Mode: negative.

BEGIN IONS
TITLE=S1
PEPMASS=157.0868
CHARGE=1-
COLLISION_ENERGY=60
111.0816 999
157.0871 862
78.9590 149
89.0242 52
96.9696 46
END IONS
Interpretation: Ion formula C8H13O3-; adduct and structure open. It comes off at 6.8 min.
Peaks:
- 89.0242 C3H5O3- (loss of C5H8)
- 111.0816 C7H11O- (loss of CH2O2)
- 157.0871 precursor

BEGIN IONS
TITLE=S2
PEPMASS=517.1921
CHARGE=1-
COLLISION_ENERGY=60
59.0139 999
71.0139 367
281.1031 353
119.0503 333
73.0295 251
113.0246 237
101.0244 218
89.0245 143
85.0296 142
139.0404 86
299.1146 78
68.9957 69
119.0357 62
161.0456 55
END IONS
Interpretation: Ion formula C23H33O13-; adduct and structure open. It comes off at 6.8 min.
Peaks:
- 59.0139 C2H3O2-
- 71.0139 C3H3O2-
- 73.0295 C3H5O2-
- 85.0296 C4H5O2-
- 89.0245 C3H5O3-
- 101.0244 C4H5O3-
- 113.0246 C5H5O3-
- 119.0357 C4H7O4-
- 119.0503 C8H7O-
- 139.0404 C7H7O3-
- 161.0456 C6H9O5-
- 281.1031 C14H17O6-
- 299.1146 C14H19O7-

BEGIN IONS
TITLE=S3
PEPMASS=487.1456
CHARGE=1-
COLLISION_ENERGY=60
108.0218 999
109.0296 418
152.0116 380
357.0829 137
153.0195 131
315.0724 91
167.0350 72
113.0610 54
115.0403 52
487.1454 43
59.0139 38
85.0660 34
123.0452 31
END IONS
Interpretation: C21H27O13-; most likely C21H28O13 as [M-H]-. No structure assigned. It comes off at 6.6 min.
Peaks:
- 108.0218 C6H4O2-•
- 109.0296 C6H5O2-
- 113.0610 C6H9O2-
- 115.0403 C5H7O3-
- 152.0116 C7H4O4-•
- 153.0195 C7H5O4-
- 167.0350 C8H7O4-
- 315.0724 C13H15O9-
- 357.0829 C15H17O10-
- 487.1454 precursor

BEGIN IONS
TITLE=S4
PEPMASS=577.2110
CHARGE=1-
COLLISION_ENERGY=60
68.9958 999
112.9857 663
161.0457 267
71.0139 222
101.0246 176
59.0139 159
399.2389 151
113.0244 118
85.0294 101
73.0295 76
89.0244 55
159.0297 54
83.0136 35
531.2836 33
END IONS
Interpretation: Ion formula C23H38NaO15-; adduct and structure open. Another ion of the same compound would help confirm this. It comes off at 6.8 min.
Peaks:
- 59.0139 C2H3O2-
- 68.9958 CH2NaO2-
- 71.0139 C3H3O2-
- 73.0295 C3H5O2-
- 85.0294 C4H5O2-
- 89.0244 C3H5O3-
- 101.0246 C4H5O3-
- 112.9857 C2H2NaO4-
- 113.0244 C5H5O3-
- 159.0297 C6H7O5-
- 161.0457 C6H9O5-

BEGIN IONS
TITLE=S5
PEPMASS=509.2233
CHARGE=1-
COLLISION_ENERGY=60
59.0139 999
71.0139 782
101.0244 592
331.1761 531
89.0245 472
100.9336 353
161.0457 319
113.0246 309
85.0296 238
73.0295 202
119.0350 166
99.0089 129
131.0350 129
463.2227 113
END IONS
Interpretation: Ion formula C22H37O13-; adduct and structure open. It comes off at 6.9 min.
Peaks:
- 59.0139 C2H3O2-
- 71.0139 C3H3O2-
- 73.0295 C3H5O2-
- 85.0296 C4H5O2-
- 89.0245 C3H5O3-
- 99.0089 C4H3O3-
- 101.0244 C4H5O3-
- 113.0246 C5H5O3-
- 119.0350 C4H7O4-
- 131.0350 C5H7O4-
- 161.0457 C6H9O5-
- 331.1761 C16H27O7-

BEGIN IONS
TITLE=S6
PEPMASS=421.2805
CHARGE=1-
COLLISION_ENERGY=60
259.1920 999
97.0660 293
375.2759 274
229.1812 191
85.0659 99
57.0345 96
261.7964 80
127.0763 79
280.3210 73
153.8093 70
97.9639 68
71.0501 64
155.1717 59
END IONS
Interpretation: Ion formula C21H41O8-; adduct and structure open. Likely class: Prenol lipids. It comes off at 6.7 min.
Peaks:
- 57.0345 C3H5O-
- 71.0501 C4H7O-
- 85.0659 C5H9O-
- 97.0660 C6H9O-
- 127.0763 C7H11O2-
- 229.1812 C13H25O3-
- 259.1920 C14H27O4-
- 375.2759 C20H39O6- (loss of CH2O2)

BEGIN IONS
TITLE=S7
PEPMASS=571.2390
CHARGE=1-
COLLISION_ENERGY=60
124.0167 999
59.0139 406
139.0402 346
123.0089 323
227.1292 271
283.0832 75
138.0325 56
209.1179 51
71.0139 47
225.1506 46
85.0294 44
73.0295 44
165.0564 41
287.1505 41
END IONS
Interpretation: C27H39O13-; most likely C27H40O13 as [M-H]-. No structure assigned. It comes off at 6.6 min.
Peaks:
- 59.0139 C2H3O2-
- 71.0139 C3H3O2-
- 73.0295 C3H5O2-
- 85.0294 C4H5O2-
- 124.0167 C6H4O3-•
- 139.0402 C7H7O3-
- 165.0564 C9H9O3-
- 209.1179 C12H17O3-
- 225.1506 C13H21O3-
- 227.1292 C12H19O4-
- 283.0832 C13H15O7-
- 287.1505 C14H23O6-

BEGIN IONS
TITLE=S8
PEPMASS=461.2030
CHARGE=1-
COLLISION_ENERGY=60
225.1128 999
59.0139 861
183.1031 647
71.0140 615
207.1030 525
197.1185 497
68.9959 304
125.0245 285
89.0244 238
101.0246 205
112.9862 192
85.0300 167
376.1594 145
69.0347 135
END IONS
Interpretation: Ion formula C21H33O11-; adduct and structure open. It comes off at 6.7 min.
Peaks:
- 59.0139 C2H3O2-
- 69.0347 C4H5O-
- 71.0140 C3H3O2-
- 85.0300 C4H5O2-
- 89.0244 C3H5O3-
- 101.0246 C4H5O3-
- 125.0245 C6H5O3-
- 183.1031 C10H15O3-
- 197.1185 C11H17O3-
- 207.1030 C12H15O3-
- 225.1128 C12H17O4-

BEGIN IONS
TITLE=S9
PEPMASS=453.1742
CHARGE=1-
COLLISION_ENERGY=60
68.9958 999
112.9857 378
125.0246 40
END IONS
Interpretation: Ion formula C20H30NaO10-; adduct and structure open. Another ion of the same compound would help confirm this. It comes off at 6.6 min.
Peaks:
- 68.9958 CH2NaO2-
- 112.9857 C2H2NaO4-
- 125.0246 C6H5O3-

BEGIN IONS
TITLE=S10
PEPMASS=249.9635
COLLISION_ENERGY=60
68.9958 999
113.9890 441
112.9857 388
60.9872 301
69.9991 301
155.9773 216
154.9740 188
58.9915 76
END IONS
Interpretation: No annotation. It comes off at 6.8 min.

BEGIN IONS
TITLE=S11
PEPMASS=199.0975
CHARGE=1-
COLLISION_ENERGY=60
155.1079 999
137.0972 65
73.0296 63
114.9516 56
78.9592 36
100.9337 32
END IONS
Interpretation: C10H15O4-; most likely C10H16O4 as [M-H]-. No structure assigned. It comes off at 6.7 min.
Peaks:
- 73.0296 C3H5O2-
- 137.0972 C9H13O- (loss of CH2O3)
- 155.1079 C9H15O2- (loss of CO2)
Chance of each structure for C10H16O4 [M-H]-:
- 2,7-dimethyloct-4-enedioic acid, CC(CC=CCC(C)C(=O)O)C(=O)O, p=0.19
- 2,6R-Dimethyl-2E-octen-1,8-dioic acid, CC(=CCCC(C)CC(=O)O)C(=O)O, p=0.06
- 2,4,6-trimethylhept-2-enedioic acid, CC(=CC(C)CC(C)C(=O)O)C(=O)O, p=0.03
- other, p=0.72

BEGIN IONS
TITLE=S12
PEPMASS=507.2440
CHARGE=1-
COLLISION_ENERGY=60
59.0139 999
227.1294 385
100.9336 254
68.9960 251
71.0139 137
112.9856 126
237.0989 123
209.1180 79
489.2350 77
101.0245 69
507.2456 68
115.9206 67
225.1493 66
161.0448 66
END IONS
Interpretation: Ion formula C23H39O12-; adduct and structure open. It comes off at 6.6 min.
Peaks:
- 59.0139 C2H3O2-
- 71.0139 C3H3O2-
- 101.0245 C4H5O3-
- 161.0448 C6H9O5-
- 209.1180 C12H17O3-
- 225.1493 C13H21O3-
- 227.1294 C12H19O4-
- 237.0989 C9H17O7-
- 489.2350 C23H37O11- (loss of H2O)
- 507.2456 precursor

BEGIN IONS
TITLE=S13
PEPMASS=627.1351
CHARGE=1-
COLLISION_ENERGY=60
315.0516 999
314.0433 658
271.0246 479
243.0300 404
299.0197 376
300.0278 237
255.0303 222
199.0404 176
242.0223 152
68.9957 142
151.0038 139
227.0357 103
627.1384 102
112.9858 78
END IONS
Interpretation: C30H27O15-; most likely C30H28O15 as [M-H]-. No structure assigned. It comes off at 6.8 min.
Peaks:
- 199.0404 C12H7O3-
- 227.0357 C13H7O4-
- 243.0300 C13H7O5-
- 300.0278 C15H8O7-•
- 314.0433 C16H10O7-•
- 315.0516 C16H11O7-
- 627.1384 precursor

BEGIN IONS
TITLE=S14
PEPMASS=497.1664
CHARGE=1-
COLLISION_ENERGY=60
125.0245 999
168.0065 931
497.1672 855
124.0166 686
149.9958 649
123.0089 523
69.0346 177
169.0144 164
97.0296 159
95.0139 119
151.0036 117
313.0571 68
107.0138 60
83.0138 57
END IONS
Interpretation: C23H30O12, [M-H]-: cypellocarpin A or an isomer (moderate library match). CC(C)(O)C1CC=C(C(=O)OCC2OC(Oc3cc(C(=O)O)cc(O)c3O)C(O)C(O)C2O)CC1 Could also be Eucalmaidin B (CC(C)(O)C1CC=C(C(=O)OCC2OC(Oc3c(O)cc(C(=O)O)cc3O)C(O)C(O)C2O)CC1). Class: Phenylpropanoids and polyketides > Tannins. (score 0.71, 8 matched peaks). It comes off at 6.7 min.
Peaks:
- 69.0346 C4H5O-
- 95.0139 C5H3O2-
- 97.0296 C5H5O2-
- 124.0166 C6H4O3-•
- 125.0245 C6H5O3-
- 168.0065 C7H4O5-•
- 169.0144 C7H5O5-
- 497.1672 precursor

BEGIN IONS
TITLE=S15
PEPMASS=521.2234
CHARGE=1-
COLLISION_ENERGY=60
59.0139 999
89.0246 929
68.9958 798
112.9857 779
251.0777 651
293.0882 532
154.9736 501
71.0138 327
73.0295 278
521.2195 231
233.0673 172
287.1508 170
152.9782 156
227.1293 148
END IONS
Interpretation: Ion formula C23H37O13-; adduct and structure open. It comes off at 6.7 min.
Peaks:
- 59.0139 C2H3O2-
- 71.0138 C3H3O2-
- 73.0295 C3H5O2-
- 89.0246 C3H5O3-
- 227.1293 C12H19O4-
- 233.0673 C9H13O7-
- 251.0777 C9H15O8-
- 287.1508 C14H23O6-
- 293.0882 C11H17O9-
- 521.2195 precursor

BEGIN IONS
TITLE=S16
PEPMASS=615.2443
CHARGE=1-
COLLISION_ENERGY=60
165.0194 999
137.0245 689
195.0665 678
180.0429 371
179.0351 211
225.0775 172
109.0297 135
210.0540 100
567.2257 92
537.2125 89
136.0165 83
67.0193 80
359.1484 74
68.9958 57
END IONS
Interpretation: C32H39O12-; most likely C32H40O12 as [M-H]-. No structure assigned. It comes off at 6.6 min.
Peaks:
- 67.0193 C4H3O-
- 109.0297 C6H5O2-
- 137.0245 C7H5O3-
- 165.0194 C8H5O4-
- 179.0351 C9H7O4-
- 180.0429 C9H8O4-•
- 195.0665 C10H11O4-
- 225.0775 C11H13O5-
- 537.2125 C30H33O9- (loss of C2H6O3)
Chance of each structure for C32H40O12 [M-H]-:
- COc1cc(C(O)C(CO)Oc2c(OC)cc(C3Oc4c(OC)cc(CCCO)cc4C3CO)cc2OC)cc(OC)c1O (in silico), p=0.14
- other, p=0.86

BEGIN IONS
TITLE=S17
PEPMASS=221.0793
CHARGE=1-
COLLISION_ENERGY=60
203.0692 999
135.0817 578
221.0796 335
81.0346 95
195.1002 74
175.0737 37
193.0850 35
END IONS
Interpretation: C10H14NaO4-; most likely C10H16O4 as [M+Na-2H]-. No structure assigned. Another ion of the same compound would help confirm this. It comes off at 6.7 min.
Peaks:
- 81.0346 C5H5O-
- 135.0817 C9H11O- (loss of CH3NaO3)
- 203.0692 C10H12NaO3- (loss of H2O)
- 221.0796 precursor

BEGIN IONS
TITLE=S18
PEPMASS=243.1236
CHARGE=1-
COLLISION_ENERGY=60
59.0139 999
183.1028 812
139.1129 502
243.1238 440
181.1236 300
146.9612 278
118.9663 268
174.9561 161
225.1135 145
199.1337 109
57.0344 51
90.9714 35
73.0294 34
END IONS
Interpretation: Ion formula C12H19O5-; adduct and structure open. It comes off at 6.7 min.
Peaks:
- 57.0344 C3H5O-
- 59.0139 C2H3O2-
- 139.1129 C9H15O-
- 181.1236 C11H17O2- (loss of CH2O3)
- 183.1028 C10H15O3- (loss of C2H4O2)
- 199.1337 C11H19O3- (loss of CO2)
- 225.1135 C12H17O4- (loss of H2O)
- 243.1238 precursor

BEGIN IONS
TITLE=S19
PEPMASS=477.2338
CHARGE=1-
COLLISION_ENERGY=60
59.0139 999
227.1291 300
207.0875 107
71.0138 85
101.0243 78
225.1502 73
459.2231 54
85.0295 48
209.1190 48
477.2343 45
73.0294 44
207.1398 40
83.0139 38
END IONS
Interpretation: Ion formula C22H37O11-; adduct and structure open. It comes off at 6.9 min.
Peaks:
- 59.0139 C2H3O2-
- 71.0138 C3H3O2-
- 73.0294 C3H5O2-
- 85.0295 C4H5O2-
- 101.0243 C4H5O3-
- 207.0875 C8H15O6-
- 209.1190 C12H17O3-
- 225.1502 C13H21O3-
- 227.1291 C12H19O4-
- 459.2231 C22H35O10- (loss of H2O)
- 477.2343 precursor

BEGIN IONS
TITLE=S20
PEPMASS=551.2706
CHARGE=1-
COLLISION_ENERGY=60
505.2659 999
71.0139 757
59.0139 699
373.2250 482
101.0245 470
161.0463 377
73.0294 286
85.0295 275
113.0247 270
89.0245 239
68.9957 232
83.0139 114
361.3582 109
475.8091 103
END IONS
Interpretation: Ion formula C25H43O13-; adduct and structure open. It comes off at 6.6 min.
Peaks:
- 59.0139 C2H3O2-
- 71.0139 C3H3O2-
- 73.0294 C3H5O2-
- 83.0139 C4H3O2-
- 85.0295 C4H5O2-
- 89.0245 C3H5O3-
- 101.0245 C4H5O3-
- 113.0247 C5H5O3-
- 161.0463 C6H9O5-
- 505.2659 C24H41O11- (loss of CH2O2)

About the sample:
Source: Quercus ilex
Instrument: Thermo Q Exactive Orbitrap
Study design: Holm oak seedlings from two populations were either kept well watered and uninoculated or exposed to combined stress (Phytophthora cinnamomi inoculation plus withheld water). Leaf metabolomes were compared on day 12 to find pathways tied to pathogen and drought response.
Material: leaf
Time: day 12
Treatment: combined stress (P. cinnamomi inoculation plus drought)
Method: negative mode
Sample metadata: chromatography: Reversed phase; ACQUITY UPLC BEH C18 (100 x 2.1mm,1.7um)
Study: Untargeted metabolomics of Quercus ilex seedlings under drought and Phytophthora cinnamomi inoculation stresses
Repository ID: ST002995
